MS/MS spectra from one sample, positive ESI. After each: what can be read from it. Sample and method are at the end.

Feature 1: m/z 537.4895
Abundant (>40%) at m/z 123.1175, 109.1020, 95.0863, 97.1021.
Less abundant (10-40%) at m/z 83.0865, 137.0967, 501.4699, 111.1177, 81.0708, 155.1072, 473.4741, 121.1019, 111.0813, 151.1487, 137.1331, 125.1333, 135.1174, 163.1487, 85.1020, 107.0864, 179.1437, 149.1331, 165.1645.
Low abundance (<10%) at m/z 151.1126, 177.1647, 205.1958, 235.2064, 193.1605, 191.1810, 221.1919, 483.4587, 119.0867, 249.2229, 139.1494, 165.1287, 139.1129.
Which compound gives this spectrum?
Composition C34H65O4+; not identified further. Likely class: Fatty Acyls. Retention 9.0 min.
Fragment ions: 81.0708 = C6H9+; 83.0865 = C6H11+; 85.1020 = C6H13+; 95.0863 = C7H11+; 97.1021 = C7H13+; 107.0864 = C8H11+; 109.1020 = C8H13+; 111.0813 = C7H11O+; 111.1177 = C8H15+; 119.0867 = C9H11+; 121.1019 = C9H13+; 123.1175 = C9H15+; 125.1333 = C9H17+; 135.1174 = C10H15+; 137.0967 = C9H13O+; 137.1331 = C10H17+; 139.1129 = C9H15O+; 139.1494 = C10H19+; 149.1331 = C11H17+; 151.1126 = C10H15O+; 151.1487 = C11H19+; 155.1072 = C9H15O2+; 163.1487 = C12H19+; 165.1287 = C11H17O+; 165.1645 = C12H21+; 177.1647 = C13H21+; 179.1437 = C12H19O+; 191.1810 = C14H23+; 193.1605 = C13H21O+; 205.1958 = C15H25+; 221.1919 = C15H25O+; 235.2064 = C16H27O+; 249.2229 = C17H29O+; 473.4741 = C33H61O+; 483.4587 = C34H59O+; 501.4699 = C34H61O2+

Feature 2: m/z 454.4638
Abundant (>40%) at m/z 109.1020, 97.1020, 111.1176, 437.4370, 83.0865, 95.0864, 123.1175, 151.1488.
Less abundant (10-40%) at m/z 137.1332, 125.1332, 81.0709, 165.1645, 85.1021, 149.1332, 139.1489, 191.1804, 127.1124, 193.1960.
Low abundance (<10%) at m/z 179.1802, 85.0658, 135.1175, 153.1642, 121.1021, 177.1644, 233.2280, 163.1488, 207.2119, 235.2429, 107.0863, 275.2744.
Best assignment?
Likely formula C29H56O2 ([M+NH4]+, ion C29H60NO2+). Retention 9.0 min.
Fragment ions: 81.0709 = C6H9+; 83.0865 = C6H11+; 85.0658 = C5H9O+; 85.1021 = C6H13+; 95.0864 = C7H11+; 97.1020 = C7H13+; 109.1020 = C8H13+; 111.1176 = C8H15+; 121.1021 = C9H13+; 123.1175 = C9H15+; 125.1332 = C9H17+; 127.1124 = C8H15O+; 135.1175 = C10H15+; 137.1332 = C10H17+; 139.1489 = C10H19+; 149.1332 = C11H17+; 151.1488 = C11H19+; 153.1642 = C11H21+; 163.1488 = C12H19+; 165.1645 = C12H21+; 177.1644 = C13H21+; 179.1802 = C13H23+; 191.1804 = C14H23+; 193.1960 = C14H25+; 207.2119 = C15H27+; 233.2280 = C17H29+; 437.4370 = C29H57O2+

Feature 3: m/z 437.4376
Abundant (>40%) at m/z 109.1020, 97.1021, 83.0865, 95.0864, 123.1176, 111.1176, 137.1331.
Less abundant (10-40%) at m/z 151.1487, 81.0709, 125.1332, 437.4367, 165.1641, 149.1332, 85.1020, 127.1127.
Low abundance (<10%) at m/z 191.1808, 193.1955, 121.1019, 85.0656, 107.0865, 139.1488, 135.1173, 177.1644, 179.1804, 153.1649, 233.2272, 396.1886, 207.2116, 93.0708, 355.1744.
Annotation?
Composition C29H57O2+; not identified further. Co-elutes with scan 2, which gives this ion as a fragment: possibly formed in the source. Retention 9.0 min.
Fragment ions: 81.0709 = C6H9+; 83.0865 = C6H11+; 85.0656 = C5H9O+; 85.1020 = C6H13+; 95.0864 = C7H11+; 97.1021 = C7H13+; 107.0865 = C8H11+; 109.1020 = C8H13+; 111.1176 = C8H15+; 121.1019 = C9H13+; 123.1176 = C9H15+; 125.1332 = C9H17+; 127.1127 = C8H15O+; 135.1173 = C10H15+; 137.1331 = C10H17+; 139.1488 = C10H19+; 149.1332 = C11H17+; 151.1487 = C11H19+; 153.1649 = C11H21+; 165.1641 = C12H21+; 177.1644 = C13H21+; 179.1804 = C13H23+; 191.1808 = C14H23+; 193.1955 = C14H25+; 233.2272 = C17H29+; 437.4367 = precursor

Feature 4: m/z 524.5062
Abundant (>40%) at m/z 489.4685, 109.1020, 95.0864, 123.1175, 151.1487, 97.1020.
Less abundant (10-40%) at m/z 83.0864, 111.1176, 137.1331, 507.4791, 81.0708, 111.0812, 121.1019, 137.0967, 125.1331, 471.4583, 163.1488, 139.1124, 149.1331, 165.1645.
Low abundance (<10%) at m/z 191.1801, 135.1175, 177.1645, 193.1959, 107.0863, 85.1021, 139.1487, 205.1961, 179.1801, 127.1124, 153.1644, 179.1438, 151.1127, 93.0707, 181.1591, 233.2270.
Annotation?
Composition C33H66NO3+; not identified further. Retention 9.1 min.
Fragment ions: 81.0708 = C6H9+; 83.0864 = C6H11+; 85.1021 = C6H13+; 95.0864 = C7H11+; 97.1020 = C7H13+; 107.0863 = C8H11+; 109.1020 = C8H13+; 111.0812 = C7H11O+; 111.1176 = C8H15+; 121.1019 = C9H13+; 123.1175 = C9H15+; 125.1331 = C9H17+; 127.1124 = C8H15O+; 135.1175 = C10H15+; 137.0967 = C9H13O+; 137.1331 = C10H17+; 139.1124 = C9H15O+; 139.1487 = C10H19+; 149.1331 = C11H17+; 151.1487 = C11H19+; 153.1644 = C11H21+; 163.1488 = C12H19+; 165.1645 = C12H21+; 177.1645 = C13H21+; 179.1438 = C12H19O+; 179.1801 = C13H23+; 191.1801 = C14H23+; 193.1959 = C14H25+; 205.1961 = C15H25+; 471.4583 = C33H59O+; 489.4685 = C33H61O2+; 507.4791 = C33H63O3+

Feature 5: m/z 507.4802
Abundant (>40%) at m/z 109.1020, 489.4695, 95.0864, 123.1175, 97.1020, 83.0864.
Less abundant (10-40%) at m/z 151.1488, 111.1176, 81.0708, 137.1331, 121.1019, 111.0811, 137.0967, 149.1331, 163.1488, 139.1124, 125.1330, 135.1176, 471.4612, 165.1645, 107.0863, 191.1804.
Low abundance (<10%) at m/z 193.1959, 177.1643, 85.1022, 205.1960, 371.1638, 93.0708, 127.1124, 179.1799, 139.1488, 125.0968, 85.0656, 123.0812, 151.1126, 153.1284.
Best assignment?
Composition C33H63O3+; not identified further. May be an in-source fragment of scan 4. Retention 9.1 min.
Fragment ions: 81.0708 = C6H9+; 83.0864 = C6H11+; 85.0656 = C5H9O+; 85.1022 = C6H13+; 93.0708 = C7H9+; 95.0864 = C7H11+; 97.1020 = C7H13+; 107.0863 = C8H11+; 109.1020 = C8H13+; 111.0811 = C7H11O+; 111.1176 = C8H15+; 121.1019 = C9H13+; 123.0812 = C8H11O+; 123.1175 = C9H15+; 125.0968 = C8H13O+; 125.1330 = C9H17+; 127.1124 = C8H15O+; 135.1176 = C10H15+; 137.0967 = C9H13O+; 137.1331 = C10H17+; 139.1124 = C9H15O+; 139.1488 = C10H19+; 149.1331 = C11H17+; 151.1126 = C10H15O+; 151.1488 = C11H19+; 163.1488 = C12H19+; 165.1645 = C12H21+; 177.1643 = C13H21+; 179.1799 = C13H23+; 191.1804 = C14H23+; 193.1959 = C14H25+; 205.1960 = C15H25+; 489.4695 = C33H61O2+

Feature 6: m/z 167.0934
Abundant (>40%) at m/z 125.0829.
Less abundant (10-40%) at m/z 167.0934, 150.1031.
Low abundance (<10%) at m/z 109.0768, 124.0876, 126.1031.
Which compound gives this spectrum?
Likely formula C7H10N4O ([M+H]+, ion C7H11N4O+). Likely class: Organonitrogen compounds. Retention 9.1 min.
Chance of each structure for C7H10N4O [M+H]+: CC(=O)Nc1nc(C)nc(C)n1 (in silico): 0.06; CC(=O)Nc1nnc(C)c(C)n1 (in silico): 0.05; N-[6-(methylamino)pyrimidin-4-yl]acetamide, CNc1cc(NC(C)=O)ncn1: 0.04; none of these: 0.85
Fragment ions: 109.0768 = C6H9N2+; 124.0876 = C6H10N3+; 125.0829 = C5H9N4+; 167.0934 = precursor

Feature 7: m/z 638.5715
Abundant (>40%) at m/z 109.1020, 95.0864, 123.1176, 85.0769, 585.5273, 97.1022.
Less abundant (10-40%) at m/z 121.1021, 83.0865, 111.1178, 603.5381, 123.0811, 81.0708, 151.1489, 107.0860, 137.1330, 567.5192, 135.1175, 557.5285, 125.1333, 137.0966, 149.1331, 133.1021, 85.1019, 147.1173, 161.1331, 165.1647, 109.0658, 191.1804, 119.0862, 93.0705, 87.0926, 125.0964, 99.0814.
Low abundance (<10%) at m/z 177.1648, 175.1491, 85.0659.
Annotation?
Likely formula C39H72O5 ([M+NH4]+, ion C39H76NO5+). Retention 9.1 min.
Fragment ions: 81.0708 = C6H9+; 83.0865 = C6H11+; 85.0659 = C5H9O+; 85.1019 = C6H13+; 93.0705 = C7H9+; 95.0864 = C7H11+; 97.1022 = C7H13+; 99.0814 = C6H11O+; 107.0860 = C8H11+; 109.0658 = C7H9O+; 109.1020 = C8H13+; 111.1178 = C8H15+; 119.0862 = C9H11+; 121.1021 = C9H13+; 123.0811 = C8H11O+; 123.1176 = C9H15+; 125.0964 = C8H13O+; 125.1333 = C9H17+; 133.1021 = C10H13+; 135.1175 = C10H15+; 137.0966 = C9H13O+; 137.1330 = C10H17+; 147.1173 = C11H15+; 149.1331 = C11H17+; 151.1489 = C11H19+; 161.1331 = C12H17+; 165.1647 = C12H21+; 175.1491 = C13H19+; 177.1648 = C13H21+; 191.1804 = C14H23+; 585.5273 = C39H69O3+; 603.5381 = C39H71O4+

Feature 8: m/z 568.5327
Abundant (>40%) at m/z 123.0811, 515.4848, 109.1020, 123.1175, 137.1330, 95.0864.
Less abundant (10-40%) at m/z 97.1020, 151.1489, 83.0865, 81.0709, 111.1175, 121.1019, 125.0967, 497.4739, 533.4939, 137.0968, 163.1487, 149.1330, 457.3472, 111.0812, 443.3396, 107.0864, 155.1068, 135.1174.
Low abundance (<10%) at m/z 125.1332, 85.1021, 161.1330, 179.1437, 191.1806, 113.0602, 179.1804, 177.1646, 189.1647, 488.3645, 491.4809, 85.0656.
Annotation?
Precursor ion composition C35H70NO4+; no structure assigned. Retention 9.2 min.
Fragment ions: 81.0709 = C6H9+; 83.0865 = C6H11+; 85.0656 = C5H9O+; 85.1021 = C6H13+; 95.0864 = C7H11+; 97.1020 = C7H13+; 107.0864 = C8H11+; 109.1020 = C8H13+; 111.0812 = C7H11O+; 111.1175 = C8H15+; 113.0602 = C6H9O2+; 121.1019 = C9H13+; 123.0811 = C8H11O+; 123.1175 = C9H15+; 125.0967 = C8H13O+; 125.1332 = C9H17+; 135.1174 = C10H15+; 137.0968 = C9H13O+; 137.1330 = C10H17+; 149.1330 = C11H17+; 151.1489 = C11H19+; 155.1068 = C9H15O2+; 161.1330 = C12H17+; 163.1487 = C12H19+; 177.1646 = C13H21+; 179.1437 = C12H19O+; 179.1804 = C13H23+; 189.1647 = C14H21+; 191.1806 = C14H23+; 497.4739 = C35H61O+; 515.4848 = C35H63O2+; 533.4939 = C35H65O3+

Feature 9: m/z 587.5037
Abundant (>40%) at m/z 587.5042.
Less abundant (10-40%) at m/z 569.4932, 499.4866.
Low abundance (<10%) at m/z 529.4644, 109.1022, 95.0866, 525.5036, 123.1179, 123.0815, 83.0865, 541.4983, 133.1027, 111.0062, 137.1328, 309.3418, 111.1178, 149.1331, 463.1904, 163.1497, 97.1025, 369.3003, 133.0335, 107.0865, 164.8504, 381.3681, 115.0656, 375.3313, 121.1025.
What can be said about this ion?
Likely formula C36H68O4 ([M+Na]+, ion C36H68NaO4+). Another ion of the same compound would help confirm this. Retention 9.2 min.
Fragment ions: 83.0865 = C6H11+; 95.0866 = C7H11+; 97.1025 = C7H13+; 107.0865 = C8H11+; 109.1022 = C8H13+; 111.0062 = C3H4NaO3+; 111.1178 = C8H15+; 121.1025 = C9H13+; 123.0815 = C8H11O+; 123.1179 = C9H15+; 133.1027 = C10H13+; 137.1328 = C10H17+; 149.1331 = C11H17+; 163.1497 = C12H19+; 499.4866 = C33H64NaO+; 525.5036 = C35H66NaO+; 541.4983 = C35H66NaO2+; 569.4932 = C36H66NaO3+; 587.5042 = precursor

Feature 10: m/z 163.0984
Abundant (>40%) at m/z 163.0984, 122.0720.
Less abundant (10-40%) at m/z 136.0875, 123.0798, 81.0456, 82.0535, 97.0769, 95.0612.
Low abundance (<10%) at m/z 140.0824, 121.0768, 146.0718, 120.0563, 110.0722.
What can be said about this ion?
Composition C8H11N4+; not identified further. Retention 9.3 min.
Fragment ions: 81.0456 = C4H5N2+; 95.0612 = C5H7N2+; 97.0769 = C5H9N2+; 121.0768 = C7H9N2+; 122.0720 = C6H8N3+; 123.0798 = C6H9N3+•; 136.0875 = C7H10N3+; 146.0718 = C8H8N3+; 163.0984 = precursor

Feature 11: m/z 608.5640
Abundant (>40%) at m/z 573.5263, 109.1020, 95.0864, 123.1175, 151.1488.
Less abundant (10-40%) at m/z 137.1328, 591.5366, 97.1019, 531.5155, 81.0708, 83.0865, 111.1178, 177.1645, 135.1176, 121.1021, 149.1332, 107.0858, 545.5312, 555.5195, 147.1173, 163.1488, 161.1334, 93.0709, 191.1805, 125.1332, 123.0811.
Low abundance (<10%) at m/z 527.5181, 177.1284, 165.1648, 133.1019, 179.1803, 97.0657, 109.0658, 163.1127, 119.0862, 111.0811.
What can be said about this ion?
Likely formula C38H70O4 ([M+NH4]+, ion C38H74NO4+). Retention 9.3 min.
Fragment ions: 81.0708 = C6H9+; 83.0865 = C6H11+; 93.0709 = C7H9+; 95.0864 = C7H11+; 97.0657 = C6H9O+; 97.1019 = C7H13+; 107.0858 = C8H11+; 109.0658 = C7H9O+; 109.1020 = C8H13+; 111.0811 = C7H11O+; 111.1178 = C8H15+; 119.0862 = C9H11+; 121.1021 = C9H13+; 123.0811 = C8H11O+; 123.1175 = C9H15+; 125.1332 = C9H17+; 133.1019 = C10H13+; 135.1176 = C10H15+; 137.1328 = C10H17+; 147.1173 = C11H15+; 149.1332 = C11H17+; 151.1488 = C11H19+; 161.1334 = C12H17+; 163.1127 = C11H15O+; 163.1488 = C12H19+; 165.1648 = C12H21+; 177.1284 = C12H17O+; 177.1645 = C13H21+; 179.1803 = C13H23+; 191.1805 = C14H23+; 531.5155 = C36H67O2+; 545.5312 = C37H69O2+; 573.5263 = C38H69O3+; 591.5366 = C38H71O4+

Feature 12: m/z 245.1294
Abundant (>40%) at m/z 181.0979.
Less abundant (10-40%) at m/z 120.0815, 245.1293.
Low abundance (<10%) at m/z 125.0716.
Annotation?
Composition C14H17N2O2+; not identified further. Likely class: Carboxylic acids and derivatives. Retention 9.3 min.
Fragment ions: 120.0815 = C8H10N+; 125.0716 = C6H9N2O+; 181.0979 = C9H13N2O2+; 245.1293 = precursor

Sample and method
Listed for the study as a whole: Epicoccum, Bacillus
Acquired on: Q Exactive
Preparation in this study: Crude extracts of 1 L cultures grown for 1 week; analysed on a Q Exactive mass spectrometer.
Time: 1 week
Material: crude extract of culture
Project: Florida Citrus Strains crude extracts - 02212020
Keywords: citrus
